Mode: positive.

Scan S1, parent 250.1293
72.0805 [38] 84.0804 [88][C5H10N+] 97.0290 [67][C5H5O2+] 100.0763 [104][C5H10NO+] 101.0602 [108] 112.0762 [59][C6H10NO+] 118.0867 [57][C5H12NO2+] 130.0866 [54][C6H12NO2+] 132.0659 [40] 136.0749 [45]
142.0865 [48][C7H12NO2+] 144.0201 [42] 148.0152 [64] 150.0914 [53][C9H12NO+] 178.0863 [57][C10H12NO2+ (loss of H8O4)] 186.1128 [130][C9H16NO3+ (loss of CH2O2 + H2O)] 190.0260 [65] 196.0972 [229][C10H14NO3+ (loss of 3 H2O)] 204.1237 [42] 214.1078 [232][C10H16NO4+ (loss of 2 H2O)]
232.1183 [1000][C10H18NO5+ (loss of H2O)] 250.1289 [222][precursor]
Identity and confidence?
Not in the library, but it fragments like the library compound (CC(CO)NC(C=O)C(O)C(O)C(O)CO) offset by +12.0000 = +C. So [M+H]+ of C10H19NO6. Treat the relationship as a lead only. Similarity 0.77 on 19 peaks. RT = 21 s

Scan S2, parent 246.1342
58.0660 [32] 72.0815 [65][C4H10N+] 84.0814 [47][C5H10N+] 86.0971 [273][C5H12N+] 87.0322 [86] 88.0399 [49][C3H6NO2+] 98.0970 [62][C6H12N+] 112.1125 [56][C7H14N+] 114.0554 [35] 129.1388 [38]
131.0580 [219] 146.1654 [35] 154.0503 [32] 164.1072 [35] 172.0971 [45][C8H14NO3+ (loss of C3H6O2)] 182.1178 [217][C10H16NO2+ (loss of CH2O2 + H2O)] 190.0714 [35] 200.1284 [1000][C10H18NO3+ (loss of CH2O2)] 218.1388 [126][C10H20NO4+ (loss of CO)] 228.1231 [359][C11H18NO4+ (loss of H2O)]
229.1549 [121] 246.1334 [329][precursor]
What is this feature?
The ion is C11H20NO5+. Class: Carboxylic acids and derivatives. RT = 26 s

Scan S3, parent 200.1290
56.0505 [40][C3H6N+] 69.0709 [77][C5H9+] 70.0660 [161][C4H8N+] 72.0818 [55][C4H10N+] 84.0453 [73][C4H6NO+] 84.0815 [216][C5H10N+] 85.0294 [77][C4H5O2+] 86.0973 [165][C5H12N+] 96.0454 [50][C5H6NO+] 98.0970 [327][C6H12N+]
126.0556 [45][C6H8NO2+ (loss of C4H10O)] 128.0713 [52][C6H10NO2+ (loss of C4H8O)] 128.1080 [101][C7H14NO+ (loss of C3H4O2)] 129.1032 [77] 136.0763 [43][C8H10NO+ (loss of C2H8O2)] 140.0713 [44][C7H10NO2+ (loss of C3H8O)] 144.0666 [61][C6H10NO3+ (loss of C4H8)] 154.0869 [75][C8H12NO2+ (loss of C2H6O)] 154.0987 [98] 154.1239 [96][C9H16NO+ (loss of CH2O2)]
182.0935 [47][C10H14O3+•] 200.1294 [1000][precursor]
Best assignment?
The ion is C10H18NO3+. RT = 27 s

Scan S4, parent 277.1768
70.0659 [86][C4H8N+] 72.0452 [26] 72.0816 [45][C4H10N+] 81.0342 [37] 84.0815 [132][C5H10N+] 86.0608 [28] 86.0971 [92][C5H12N+] 96.0450 [41][C5H6NO+] 126.0917 [54][C7H12NO+] 128.1073 [313][C7H14NO+]
130.0865 [37] 145.1338 [83][C7H17N2O+] 150.0916 [104][C9H12NO+] 157.1340 [30] 164.1074 [172][C10H14NO+] 223.1445 [1000][C12H19N2O2+ (loss of 3 H2O)] 231.1342 [25] 241.1549 [38] 243.9614 [33] 259.1658 [30]
271.9565 [27] 277.1760 [111][precursor]
Annotation?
Likely formula C12H24N2O5 ([M+H]+, ion C12H25N2O5+). Class: Organooxygen compounds. RT = 21 s.
Chance of each structure for C12H24N2O5 [M+H]+: CC(=O)NCCCCCNCC(=O)C(O)C(O)CO (in silico), p=0.15; CC(=O)NCCCCCNCC1(O)OCC(O)C1O (in silico), p=0.05; something else, p=0.80

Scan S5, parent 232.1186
55.0551 [77][C4H7+] 70.0659 [253][C4H8N+] 72.0816 [251][C4H10N+] 84.0815 [360][C5H10N+] 97.0291 [91][C5H5O2+] 100.0764 [258][C5H10NO+] 101.0602 [158][C5H9O2+] 101.0796 [107] 112.0762 [81][C6H10NO+] 130.0865 [101][C6H12NO2+]
142.0864 [71][C7H12NO2+ (loss of C3H6O3)] 150.0914 [71][C9H12NO+ (loss of CH6O4)] 168.1019 [217][C9H14NO2+ (loss of CH2O2 + H2O)] 173.0922 [79] 178.0863 [106][C10H12NO2+ (loss of 3 H2O)] 186.0776 [125][C8H12NO4+ (loss of C2H6O)] 186.1126 [715][C9H16NO3+ (loss of CH2O2)] 196.0967 [296][C10H14NO3+ (loss of 2 H2O)] 204.1238 [72][C9H18NO4+ (loss of CO)] 214.1077 [476][C10H16NO4+ (loss of H2O)]
215.1152 [82] 232.1183 [1000][precursor]
Best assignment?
The ion is C10H18NO5+. Class: Carboxylic acids and derivatives. RT = 26 s.
Chance of each structure: CC(C)C(NCC(=O)C(O)C(O)CO)C(=O)O as [M+H-H2O]+, p=0.08; CC(C)C(C(=O)O)N1CC(O)CC1C(=O)O as [M+H]+, p=0.05; something else, p=0.87

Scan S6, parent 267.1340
56.0504 [46][C3H6N+] 58.0660 [1000][C3H8N+] 59.0694 [127] 69.0706 [49][C5H9+] 70.0658 [173][C4H8N+] 72.0453 [48][C3H6NO+] 72.0816 [145][C4H10N+] 81.0342 [81][C5H5O+] 84.0814 [529][C5H10N+] 86.0971 [329][C5H12N+]
86.1017 [48] 110.0720 [101] 116.0714 [80][C5H10NO2+] 120.0812 [913][C8H10N+] 128.1069 [179][C7H14NO+] 129.1033 [63][C6H13N2O+] 130.0868 [107][C6H12NO2+] 150.0550 [58][C8H8NO2+] 175.1205 [45] 221.1297 [75][C12H17N2O2+ (loss of CH2O2)]
249.1240 [76][C13H17N2O3+ (loss of H2O)] 267.1354 [721][precursor]
Which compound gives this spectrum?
Likely formula C13H18N2O4 ([M+H]+, ion C13H19N2O4+). RT = 30 s.
Chance of each structure for C13H18N2O4 [M+H]+: H-Thr-Phe-OH, CC(O)C(N)C(=O)NC(Cc1ccccc1)C(=O)O, p=0.10; something else, p=0.90

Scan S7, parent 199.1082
70.0660 [118][C4H8N+] 72.0816 [312][C4H10N+] 74.0970 [43][C4H12N+] 82.0658 [60][C5H8N+] 84.0815 [167][C5H10N+] 86.0972 [125][C5H12N+] 109.0766 [187][C6H9N2+ (loss of C3H6O3)] 121.0764 [280][C7H9N2+ (loss of C2H6O3)] 125.0711 [66][C6H9N2O+ (loss of C3H6O2)] 133.0762 [51][C8H9N2+ (loss of CH6O3)]
135.0919 [295][C8H11N2+ (loss of CH2O2 + H2O)] 137.0709 [65][C7H9N2O+ (loss of C2H6O2)] 139.0866 [123][C7H11N2O+ (loss of C2H4O2)] 145.0762 [50][C9H9N2+ (loss of 3 H2O)] 151.0872 [87][C8H11N2O+ (loss of CH4O2)] 153.0549 [44][C8H9O3+ (loss of CH6N2)] 153.0659 [39][C7H9N2O2+ (loss of C2H6O)] 153.1028 [128][C8H13N2O+ (loss of CH2O2)] 163.0869 [644][C9H11N2O+ (loss of 2 H2O)] 171.0875 [82]
181.0975 [538][C9H13N2O2+ (loss of H2O)] 199.1081 [1000][precursor]
Annotation?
Likely formula C9H14N2O3 ([M+H]+, ion C9H15N2O3+). Class: Diazines. RT = 29 s.
Chance of each structure for C9H14N2O3 [M+H]+: 2-Methyl-3-(2',3',4'-trihydroxybutyl)pyrazine, Cc1nccnc1CC(O)C(O)CO, p=0.26; 4-(6-methylpyrazin-2-yl)butane-1,2,3-triol, Cc1cncc(CC(O)C(O)CO)n1, p=0.22; something else, p=0.52

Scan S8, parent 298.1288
70.0659 [162][C4H8N+] 72.0816 [87][C4H10N+] 84.0816 [267][C5H10N+] 91.0551 [161][C7H7+] 120.0812 [639][C8H10N+] 130.0656 [106][C9H8N+] 131.0580 [190] 132.0809 [263][C9H10N+] 136.0620 [235] 136.0763 [88][C8H10NO+]
144.0814 [98][C10H10N+] 156.0809 [139][C11H10N+] 162.0917 [105][C10H12NO+] 166.0861 [189][C9H12NO2+] 178.0864 [146][C10H12NO2+] 198.0919 [134][C13H12NO+] 216.1027 [205][C13H14NO2+ (loss of CH6O4)] 234.1127 [1000][C13H16NO3+ (loss of CH2O2 + H2O)] 252.1255 [218] 262.1077 [846][C14H16NO4+ (loss of 2 H2O)]
280.1182 [934][C14H18NO5+ (loss of H2O)] 298.1283 [227][precursor]
What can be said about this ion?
Likely formula C14H19NO6 ([M+H]+, ion C14H20NO6+). Class: Carboxylic acids and derivatives. RT = 31 s.
Chance of each structure for C14H19NO6 [M+H]+: O=C(O)C(Cc1ccccc1)NCC1(O)OCC(O)C1O, p=0.24; O=C(O)C(Cc1ccccc1)NCC(=O)C(O)C(O)CO, p=0.19; something else, p=0.57

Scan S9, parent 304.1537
56.0503 [22] 70.0659 [120][C4H8N+] 72.0816 [91][C4H10N+] 84.0450 [42][C4H6NO+] 84.0815 [199][C5H10N+] 86.0972 [99][C5H12N+] 88.0399 [22] 110.0718 [73] 116.0710 [54][C5H10NO2+] 129.1025 [38]
130.0502 [20] 130.0866 [44][C6H12NO2+] 136.0756 [22] 140.0344 [24] 143.1180 [60] 145.0880 [21] 175.1191 [58] 185.0920 [46] 268.1343 [189][C17H18NO2+ (loss of 2 H2O)] 286.1441 [1000][C17H20NO3+ (loss of H2O)]
304.1547 [928][precursor]
Annotation?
Ion formula probably C17H22NO4+. RT = 27 s.
Chance of each structure for C17H21NO4 [M+H]+: Hydromorphinol, CN1CCC23c4c5ccc(O)c4OC2C(O)CCC3(O)C1C5, p=0.47; nor-6-Oxycodol, COc1ccc2c3c1OC1C(O)CCC4(O)C(C2)NCCC314, p=0.03; something else, p=0.50

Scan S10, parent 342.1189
70.0659 [696][C4H8N+] 72.0817 [176][C4H10N+] 84.0815 [634][C5H10N+] 91.0549 [275][C7H7+] 110.0720 [145] 116.0710 [277][C5H10NO2+] 120.0812 [609][C8H10N+] 126.0558 [171][C6H8NO2+] 130.0654 [286][C9H8N+] 132.0811 [327][C9H10N+]
144.0814 [191][C10H10N+] 154.0863 [290][C8H12NO2+] 162.0925 [133][C10H12NO+] 166.0869 [132][C9H12NO2+] 171.0805 [201][C12H11O+] 198.0921 [358][C13H12NO+] 244.0972 [412][C14H14NO3+ (loss of CH6O5)] 278.1028 [814][C14H16NO5+ (loss of CH2O2 + H2O)] 296.1128 [421][C14H18NO6+ (loss of CH2O2)] 306.0977 [1000][C15H16NO6+ (loss of 2 H2O)]
324.1084 [748][C15H18NO7+ (loss of H2O)] 342.1161 [201][precursor]
What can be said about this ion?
Likely formula C15H19NO8 ([M+H]+, ion C15H20NO8+). RT = 29 s.
Chance of each structure for C15H19NO8 [M+H]+: O=C(O)C(Cc1ccccc1)NC(=O)C1OC(O)C(O)C(O)C1O (in silico), p=0.15; O=CC(O)C(O)C(O)C(O)C(=O)NC(Cc1ccccc1)C(=O)O (in silico), p=0.03; something else, p=0.82

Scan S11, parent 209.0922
70.0659 [1000][C4H8N+] 84.0451 [281][C4H6NO+] 84.0815 [90][C5H10N+] 86.0970 [21] 107.0493 [21] 125.0715 [25] 130.0868 [20] 148.1134 [23] 167.0340 [32] 181.0975 [393][C9H13N2O2+ (loss of CO)]
209.0927 [314][precursor]
What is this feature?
The ion is C10H13N2O3+. Class: Carboxylic acids and derivatives. RT = 31 s.
Chance of each structure: 1,7-diazatricyclo[7.3.0.03,7]dodecane-2,6,8-trione, O=C1C2CCC(=O)N2C(=O)C2CCCN12 as [M+H]+, p=0.21; Cyclo(Pro-Glu), O=C(O)CCC1NC(=O)C2CCCN2C1=O as [M+H-H2O]+, p=0.10; PyroGlu-Pro, O=C1CCC(C(=O)N2CCCC2C(=O)O)N1 as [M+H-H2O]+, p=0.06; something else, p=0.63

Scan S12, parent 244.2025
70.0660 [31] 72.0453 [30] 72.0816 [26] 84.0815 [47][C5H10N+] 100.0763 [1000][C5H10NO+] 114.0919 [229][C6H12NO+] 128.1074 [114][C7H14NO+] 145.1338 [20] 198.1246 [42] 227.1758 [55][C12H23N2O2+ (loss of NH3)]
244.2024 [863][precursor]
Annotation?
Likely formula C12H25N3O2 ([M+H]+, ion C12H26N3O2+). Class: Carboxylic acids and derivatives. RT = 24 s.
Chance of each structure for C12H25N3O2 [M+H]+: CCC(=O)NCCCCNCCCNC(C)=O (in silico), p=0.17; CCC(=O)NCCCNCCCCNC(C)=O (in silico), p=0.04; something else, p=0.79

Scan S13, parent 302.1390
70.0659 [95][C4H8N+] 72.0815 [35] 84.0816 [70] 86.0972 [30] 114.0918 [99] 116.0710 [29] 129.1033 [22] 158.0927 [41] 188.0711 [23][C11H10NO2+] 199.0759 [28][C13H11O2+]
227.0715 [26][C14H11O3+ (loss of C3H9NO)] 227.0939 [169] 242.1178 [107][C15H16NO2+ (loss of C2H4O2)] 256.1309 [26] 284.1285 [1000][C17H18NO3+ (loss of H2O)] 302.1389 [961][precursor]
Annotation?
Tentative: Oxymorphone (C17H19NO4, [M+H]+), CN1CCC23c4c5ccc(O)c4OC2C(=O)CCC3(O)C1C5, or a close isomer. Compound class: Benzenoids / Phenanthrenes and derivatives. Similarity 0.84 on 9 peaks. RT = 28 s

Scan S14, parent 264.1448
70.0658 [31] 81.0343 [33] 84.0815 [74][C5H10N+] 85.0291 [42][C4H5O2+] 86.0971 [251][C5H12N+] 87.0322 [51] 88.0399 [78] 98.0971 [70][C6H12N+] 114.0556 [39] 128.1075 [75][C7H14NO+]
131.0581 [155] 132.1022 [87][C6H14NO2+] 144.1020 [53][C7H14NO2+] 164.1071 [30][C10H14NO+] 182.1179 [161][C10H16NO2+ (loss of CH6O4)] 190.0712 [36] 200.1285 [1000][C10H18NO3+ (loss of CH2O2 + H2O)] 210.1131 [36][C11H16NO3+ (loss of 3 H2O)] 218.1392 [270][C10H20NO4+ (loss of CH2O2)] 228.1235 [423][C11H18NO4+ (loss of 2 H2O)]
246.1340 [729][C11H20NO5+ (loss of H2O)] 264.1443 [75][precursor]
Best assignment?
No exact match. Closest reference: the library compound, CC(C)(C)C(N)C(=O)OCC(=O)C(O)C(O)C(O)CO ([M+H]+ 294.1547), shifted by -30.0106 (-CH2O). That gives C11H21NO6 ([M+H]+). The link is tentative. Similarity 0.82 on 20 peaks. RT = 24 s

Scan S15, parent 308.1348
70.0660 [95] 81.0342 [130] 84.0815 [186][C5H10N+] 86.0971 [405][C5H12N+] 88.0400 [141] 96.0450 [87] 97.0288 [58][C5H5O2+] 128.1074 [168][C7H14NO+] 130.0868 [60][C6H12NO2+] 132.1020 [109][C6H14NO2+]
144.1023 [81][C7H14NO2+] 164.1073 [354][C10H14NO+] 174.1129 [66] 210.1128 [338][C11H16NO3+ (loss of CH6O5)] 223.1449 [65] 224.1481 [80] 226.1078 [161][C11H16NO4+ (loss of CH6O4)] 244.1184 [1000][C11H18NO5+ (loss of CH2O2 + H2O)] 262.1288 [524][C11H20NO6+ (loss of CH2O2)] 272.1131 [865][C12H18NO6+ (loss of 2 H2O)]
290.1237 [512][C12H20NO7+ (loss of H2O)] 308.1340 [356][precursor]
Identity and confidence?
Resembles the [M+H]+ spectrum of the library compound (CC(C)(C)C(N)C(=O)OCC(=O)C(O)C(O)C(O)CO, m/z 294.1547); the precursor differs by +O -H2. Likely C12H21NO8, observed as [M+H]+. The formula is firmer than the structure. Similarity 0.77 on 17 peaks. RT = 24 s

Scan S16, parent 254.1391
60.0816 [909][C3H10N+] 70.0659 [198][C4H8N+] 72.0816 [141][C4H10N+] 84.0815 [295][C5H10N+] 110.0719 [69] 120.0813 [74][C8H10N+] 122.0602 [80][C7H8NO+] 125.0600 [158][C7H9O2+] 130.0864 [69][C6H12NO2+] 134.0603 [130][C8H8NO+]
149.0600 [948][C9H9O2+] 153.0549 [1000][C8H9O3+] 165.0553 [56][C9H9O3+ (loss of C4H11NO)] 177.0550 [73][C10H9O3+ (loss of C3H11NO)] 195.0655 [988][C10H11O4+ (loss of C3H9N)] 195.1133 [138] 197.0555 [230] 208.0975 [83][C11H14NO3+ (loss of C2H6O)] 236.0921 [110] 236.1284 [85][C13H18NO3+ (loss of H2O)]
237.1322 [130] 254.1396 [693][precursor]
What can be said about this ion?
The ion is C13H20NO4+. Class: Carboxylic acids and derivatives. RT = 27 s

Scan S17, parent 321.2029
70.0660 [209][C4H8N+] 72.0816 [69][C4H10N+] 84.0815 [776][C5H10N+] 86.0607 [59][C4H8NO+] 86.0971 [175][C5H12N+] 116.0709 [67][C5H10NO2+] 128.1074 [112][C7H14NO+] 130.0863 [76][C6H12NO2+] 140.1072 [284][C8H14NO+] 142.1230 [97][C8H16NO+]
145.1339 [58][C7H17N2O+] 150.0917 [55][C9H12NO+] 159.1494 [94][C8H19N2O+] 164.1073 [166][C10H14NO+] 171.1493 [68][C9H19N2O+] 223.1442 [310][C12H19N2O2+ (loss of C2H10O4)] 237.1600 [1000][C13H21N2O2+ (loss of CH8O4)] 267.1350 [198] 267.1709 [218][C14H23N2O3+ (loss of 3 H2O)] 285.1805 [82]
303.1915 [188][C14H27N2O5+ (loss of H2O)] 321.2001 [189][precursor]
Best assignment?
Likely formula C14H28N2O6 ([M+H]+, ion C14H29N2O6+). RT = 25 s.
Chance of each structure for C14H28N2O6 [M+H]+: CCC(=O)NCCCCCNCC(=O)C(O)C(O)C(O)CO (in silico), p=0.20; something else, p=0.80

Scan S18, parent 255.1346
70.0659 [61][C4H8N+] 84.0815 [1000][C5H10N+] 85.0291 [29] 86.0973 [34] 108.0449 [25] 110.0717 [84] 123.0556 [91][C6H7N2O+] 126.0553 [532][C6H8NO2+] 130.0866 [385][C6H12NO2+] 156.0767 [43]
164.1070 [29] 182.9911 [32] 192.1011 [84] 198.0586 [30] 198.9856 [23] 210.1125 [231][C11H16NO3+ (loss of CH3NO)] 213.0012 [62] 236.9413 [140] 237.1583 [31] 244.9588 [65]
245.0727 [27] 255.1338 [823][precursor]
Annotation?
Likely formula C12H18N2O4 ([M+H]+, ion C12H19N2O4+). RT = 22 s.
Chance of each structure for C12H18N2O4 [M+H]+: Pyridosine, Cc1cc(=O)c(O)cn1CCCCC(N)C(=O)O, p=0.30; Cc1c(O)c(=O)ccn1CCCCC(N)C(=O)O, p=0.07; NC(CCCC[n+]1cc([O-])cc(CO)c1)C(=O)O, p=0.06; Furosine, NC(CCCCNCC(=O)c1ccco1)C(=O)O, p=0.03; Cc1cc(O)cc(=O)n1CCCCC(N)C(=O)O (in silico), p=0.03; something else, p=0.51

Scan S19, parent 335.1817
70.0659 [282][C4H8N+] 72.0815 [102][C4H10N+] 81.0343 [94][C5H5O+] 84.0816 [754][C5H10N+] 86.0608 [111][C4H8NO+] 86.0971 [456][C5H12N+] 98.0970 [112][C6H12N+] 116.0708 [86][C5H10NO2+] 123.0558 [91][C6H7N2O+] 130.0867 [148][C6H12NO2+]
142.1228 [280][C8H16NO+] 159.1497 [276][C8H19N2O+] 164.1074 [446][C10H14NO+] 171.1493 [151][C9H19N2O+] 175.1195 [81] 201.1598 [88][C10H21N2O2+] 208.0971 [258][C11H14NO3+] 236.9414 [117] 237.1600 [1000][C13H21N2O2+ (loss of CH6O5)] 254.9514 [107]
281.1501 [544][C14H21N2O4+ (loss of 3 H2O)] 335.1831 [890][precursor]
What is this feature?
Ion formula probably C14H27N2O7+. This ion alone may not settle the call. RT = 25 s

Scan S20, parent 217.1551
70.0659 [113][C4H8N+] 71.0499 [81][C4H7O+] 72.0815 [731][C4H10N+] 74.0608 [71][C3H8NO+] 84.0450 [44] 84.0815 [1000][C5H10N+] 86.0968 [40][C5H12N+] 112.0760 [43][C6H10NO+] 116.0711 [126][C5H10NO2+] 129.1026 [665][C6H13N2O+ (loss of C4H8O2)]
130.0866 [419][C6H12NO2+ (loss of C4H9NO)] 145.0346 [107] 147.1130 [240][C6H15N2O2+ (loss of C4H6O)] 154.1228 [189][C9H16NO+ (loss of CH5NO2)] 170.9903 [38] 171.1498 [56] 173.0291 [52] 189.0253 [53] 194.0067 [72] 199.1439 [37][C10H19N2O2+ (loss of H2O)]
200.1285 [60][C10H18NO3+ (loss of NH3)] 217.1546 [375][precursor]
Identity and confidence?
Tentative: Lys-C4:0 (C10H20N2O3, [M+H]+), C(N)CCCC(NC(=O)CCC)C(=O)O, or a close isomer. Ambiguous: C4:0 N-Acyl Lysine (CCCC(=O)NCCCCC(N)C(=O)O) fits too. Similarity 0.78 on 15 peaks. RT = 25 s

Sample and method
Species: Homo sapiens
Instrument: Q Exactive
This injection: extract: methanol-water (1:1); clinical group: rheumatoid arthritis; time: visit T1; material: feces; treatment: anti-inflammatory diet; method: C18 reverse phase, ESI positive, Q Exactive
Study: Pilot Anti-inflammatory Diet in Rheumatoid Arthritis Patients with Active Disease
Tags: rheumatoid arthritis, diet
Repository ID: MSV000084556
